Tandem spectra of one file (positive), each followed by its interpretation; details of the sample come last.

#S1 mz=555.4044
121.1006|22.7 C9H13+
135.1171|26.9 C10H15+
145.1007|20.6 C11H13+
173.1325|26.4 C13H17+
189.1642|23.6 C14H21+
363.2694|37.5
381.2801|32.5
435.3272|36.1
453.3370|26.8 C30H45O3+
465.3383|42.7
483.3464|96.5 C31H47O4+
484.3486|28.3
537.3949|47.4 C35H53O4+
555.4052|100.0 C35H55O5+ precursor
Result: The ion is C35H55O5+. Confidence 0.94. Retention 9.3 min.

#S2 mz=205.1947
81.0704|13.0 C6H9+
82.0697|9.2
93.0707|9.9 C7H9+
95.0822|16.7
107.0851|21.0 C8H11+
109.1011|33.6 C8H13+
121.1018|22.5 C9H13+
135.1178|9.7
148.1217|14.5
149.1324|65.9 C11H17+
150.1364|17.5
178.0552|13.0
181.0592|8.3
205.1936|100.0 C15H25+ precursor
Result: The ion is C15H25+. Confidence 1.00. Retention 9.6 min.

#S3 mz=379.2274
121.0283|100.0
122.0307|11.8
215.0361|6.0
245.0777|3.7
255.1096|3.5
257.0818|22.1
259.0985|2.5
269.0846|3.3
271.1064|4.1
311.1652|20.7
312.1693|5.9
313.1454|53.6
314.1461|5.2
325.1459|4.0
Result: No confident match or formula. Retention 10.3 min.

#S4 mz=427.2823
95.0852|2.7
109.1014|2.4
133.1009|2.1
159.1159|2.4
191.1818|2.2
201.1633|4.2 C15H21+
219.2139|2.8
287.2347|4.3 C18H32NaO+
325.2143|100.0
326.2180|18.0
327.2222|2.6
407.3692|2.9
425.3801|7.3
427.2834|22.6 C25H40NaO4+ precursor
Result: Likely formula C25H40O4 ([M+Na]+, ion C25H40NaO4+). Confidence 0.91. Retention 10.4 min.
Chance of each structure for C25H40O4 [M+Na]+: CCC(C)C(=O)OC1CC(C)CC2C(C)=CC(C)C(CCC3CCCC(=O)O3)C12 6%; CCC(C)C(=O)OC12CC3CC(C4(O)CCCC4)(C1)CC(C1(O)CCCC1)(C3)C2 4%; other 90%

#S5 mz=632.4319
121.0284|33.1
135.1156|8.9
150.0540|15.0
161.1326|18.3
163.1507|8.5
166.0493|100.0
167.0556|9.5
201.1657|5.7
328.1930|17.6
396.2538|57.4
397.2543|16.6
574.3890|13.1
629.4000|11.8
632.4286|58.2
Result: No confident match or formula. Retention 10.7 min.

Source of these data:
Organism: Citrus sinensis
Acquired on: maXis 4G
Preparation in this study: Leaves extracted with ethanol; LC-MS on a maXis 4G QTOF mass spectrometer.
Method: maXis 4G LC-MS
Extract: ethanol
Material: leaf
Data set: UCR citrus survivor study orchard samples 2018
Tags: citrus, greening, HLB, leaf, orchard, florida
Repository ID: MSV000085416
